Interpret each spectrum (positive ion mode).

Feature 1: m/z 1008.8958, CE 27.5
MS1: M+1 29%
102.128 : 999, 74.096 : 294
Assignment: Ion formula C65H118NO6+; adduct and structure open. Class: Glycerolipids. Retention time: 24.4 min.

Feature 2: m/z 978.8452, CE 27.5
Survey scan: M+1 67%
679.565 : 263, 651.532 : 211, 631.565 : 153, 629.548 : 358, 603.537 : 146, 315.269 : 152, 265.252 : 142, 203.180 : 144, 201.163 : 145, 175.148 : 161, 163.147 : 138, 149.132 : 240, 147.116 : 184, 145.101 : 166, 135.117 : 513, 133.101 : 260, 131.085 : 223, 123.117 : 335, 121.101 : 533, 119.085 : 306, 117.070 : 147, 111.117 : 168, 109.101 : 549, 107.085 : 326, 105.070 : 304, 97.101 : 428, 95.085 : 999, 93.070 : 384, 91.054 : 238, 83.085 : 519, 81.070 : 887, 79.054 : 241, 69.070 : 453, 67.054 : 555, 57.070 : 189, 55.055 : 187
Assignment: triacylglycerol; TG 60:7; C63H108O6; [M+NH4]+. Retention time: 24.4 min.
Peak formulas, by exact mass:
- m/z 679.565 C45H75O4+
- m/z 651.532 C43H71O4+
- m/z 631.565 C41H75O4+
- m/z 629.548 C41H73O4+
- m/z 603.537 C42H69NO+•
- m/z 265.252 C18H33O+
- m/z 203.180 C15H23+
- m/z 201.163 C15H21+
- m/z 175.148 C13H19+
- m/z 163.147 C12H19+
- m/z 149.132 C11H17+
- m/z 147.116 C11H15+
- m/z 145.101 C11H13+
- m/z 135.117 C10H15+
- m/z 133.101 C10H13+
- m/z 131.085 C10H11+
- m/z 123.117 C9H15+
- m/z 121.101 C9H13+
- m/z 119.085 C9H11+
- m/z 117.070 C9H9+
- m/z 111.117 C8H15+
- m/z 109.101 C8H13+
- m/z 107.085 C8H11+
- m/z 105.070 C8H9+
- m/z 97.101 C7H13+
- m/z 95.085 C7H11+
- m/z 93.070 C7H9+
- m/z 91.054 C7H7+
- m/z 83.085 C6H11+
- m/z 81.070 C6H9+
- m/z 79.054 C6H7+
- m/z 69.070 C5H9+
- m/z 67.054 C5H7+
- m/z 57.070 C4H9+
- m/z 55.055 C4H7+

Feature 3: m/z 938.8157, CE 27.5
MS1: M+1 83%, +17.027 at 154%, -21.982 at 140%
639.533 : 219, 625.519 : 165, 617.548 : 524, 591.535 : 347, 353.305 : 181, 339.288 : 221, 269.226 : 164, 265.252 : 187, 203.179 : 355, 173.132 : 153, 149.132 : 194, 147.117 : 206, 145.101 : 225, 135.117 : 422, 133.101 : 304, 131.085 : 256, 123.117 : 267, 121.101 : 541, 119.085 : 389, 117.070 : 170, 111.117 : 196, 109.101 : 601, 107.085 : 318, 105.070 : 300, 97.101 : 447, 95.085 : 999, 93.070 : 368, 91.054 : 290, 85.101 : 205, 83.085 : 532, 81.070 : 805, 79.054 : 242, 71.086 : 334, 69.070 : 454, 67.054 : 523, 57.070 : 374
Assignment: Ion C60H108NO6+, likely [M+NH4]+ of C60H104O6; structure open. Class: Glycerolipids. Retention time: 24.3 min.
Peak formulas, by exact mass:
- m/z 639.533 C42H71O4+
- m/z 625.519 C41H69O4+
- m/z 617.548 C40H73O4+
- m/z 591.535 C38H71O4+
- m/z 353.305 C22H41O3+
- m/z 339.288 C21H39O3+
- m/z 269.226 C20H29+
- m/z 265.252 C18H33O+
- m/z 203.179 C15H23+
- m/z 173.132 C13H17+
- m/z 149.132 C11H17+
- m/z 147.117 C11H15+
- m/z 145.101 C11H13+
- m/z 135.117 C10H15+
- m/z 133.101 C10H13+
- m/z 131.085 C10H11+
- m/z 123.117 C9H15+
- m/z 121.101 C9H13+
- m/z 119.085 C9H11+
- m/z 117.070 C9H9+
- m/z 111.117 C8H15+
- m/z 109.101 C8H13+
- m/z 107.085 C8H11+
- m/z 105.070 C8H9+
- m/z 97.101 C7H13+
- m/z 95.085 C7H11+
- m/z 93.070 C7H9+
- m/z 91.054 C7H7+
- m/z 85.101 C6H13+
- m/z 83.085 C6H11+
- m/z 81.070 C6H9+
- m/z 79.054 C6H7+
- m/z 71.086 C5H11+
- m/z 69.070 C5H9+
- m/z 67.054 C5H7+
- m/z 57.070 C4H9+

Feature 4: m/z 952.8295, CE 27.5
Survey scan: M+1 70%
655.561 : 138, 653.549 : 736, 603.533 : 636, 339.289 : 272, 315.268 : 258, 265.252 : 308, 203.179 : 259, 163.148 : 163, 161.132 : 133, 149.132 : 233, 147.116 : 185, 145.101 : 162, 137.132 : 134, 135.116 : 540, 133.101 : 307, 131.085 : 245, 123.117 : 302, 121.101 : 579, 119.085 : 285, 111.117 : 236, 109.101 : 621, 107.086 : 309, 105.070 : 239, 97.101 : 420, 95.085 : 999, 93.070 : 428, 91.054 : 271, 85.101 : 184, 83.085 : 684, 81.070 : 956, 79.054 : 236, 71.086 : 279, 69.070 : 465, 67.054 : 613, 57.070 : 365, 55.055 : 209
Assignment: Lipid: TG 58:6 (C61H106O6, [M+NH4]+). Sum composition; the individual chains are not resolved. Retention time: 24.4 min.
Peak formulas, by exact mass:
- m/z 653.549 C43H73O4+
- m/z 603.533 C39H71O4+
- m/z 339.289 C21H39O3+
- m/z 315.268 C22H35O+
- m/z 265.252 C18H33O+
- m/z 203.179 C15H23+
- m/z 163.148 C12H19+
- m/z 161.132 C12H17+
- m/z 149.132 C11H17+
- m/z 147.116 C11H15+
- m/z 145.101 C11H13+
- m/z 137.132 C10H17+
- m/z 135.116 C10H15+
- m/z 133.101 C10H13+
- m/z 131.085 C10H11+
- m/z 123.117 C9H15+
- m/z 121.101 C9H13+
- m/z 119.085 C9H11+
- m/z 111.117 C8H15+
- m/z 109.101 C8H13+
- m/z 107.086 C8H11+
- m/z 105.070 C8H9+
- m/z 97.101 C7H13+
- m/z 95.085 C7H11+
- m/z 93.070 C7H9+
- m/z 91.054 C7H7+
- m/z 85.101 C6H13+
- m/z 83.085 C6H11+
- m/z 81.070 C6H9+
- m/z 79.054 C6H7+
- m/z 71.086 C5H11+
- m/z 69.070 C5H9+
- m/z 67.054 C5H7+
- m/z 57.070 C4H9+
- m/z 55.055 C4H7+

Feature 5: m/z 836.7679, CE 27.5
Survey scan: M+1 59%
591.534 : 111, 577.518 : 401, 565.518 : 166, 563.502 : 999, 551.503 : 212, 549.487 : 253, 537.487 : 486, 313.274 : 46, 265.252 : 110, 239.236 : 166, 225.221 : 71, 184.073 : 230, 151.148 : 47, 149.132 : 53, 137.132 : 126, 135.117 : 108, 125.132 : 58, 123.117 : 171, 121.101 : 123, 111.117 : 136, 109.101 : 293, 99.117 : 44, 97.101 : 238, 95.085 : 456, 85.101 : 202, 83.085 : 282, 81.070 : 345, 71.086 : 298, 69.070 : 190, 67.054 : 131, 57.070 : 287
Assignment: Level 3: TG 49:1 | C52H98O6 | [M+NH4]+. Only the total of carbons and double bonds is known. Retention time: 24.4 min.
Peak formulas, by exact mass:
- m/z 591.534 C38H71O4+
- m/z 577.518 C37H69O4+
- m/z 565.518 C36H69O4+
- m/z 563.502 C36H67O4+
- m/z 551.503 C35H67O4+
- m/z 549.487 C35H65O4+
- m/z 537.487 C34H65O4+
- m/z 313.274 C19H37O3+
- m/z 265.252 C18H33O+
- m/z 239.236 C16H31O+
- m/z 225.221 C15H29O+
- m/z 151.148 C11H19+
- m/z 149.132 C11H17+
- m/z 137.132 C10H17+
- m/z 135.117 C10H15+
- m/z 125.132 C9H17+
- m/z 123.117 C9H15+
- m/z 121.101 C9H13+
- m/z 111.117 C8H15+
- m/z 109.101 C8H13+
- m/z 99.117 C7H15+
- m/z 97.101 C7H13+
- m/z 95.085 C7H11+
- m/z 85.101 C6H13+
- m/z 83.085 C6H11+
- m/z 81.070 C6H9+
- m/z 71.086 C5H11+
- m/z 69.070 C5H9+
- m/z 67.054 C5H7+
- m/z 57.070 C4H9+

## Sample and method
Acquired on: Thermo Q Exactive Orbitrap
Method: positive mode
Run type: pooled QC
This injection: chromatography: Reversed phase; Imtakt Cadenza CD-C18 (150 x 2.1mm, 3um); sample source: Heart; genotype: WT; treatment: Control Diet
Title: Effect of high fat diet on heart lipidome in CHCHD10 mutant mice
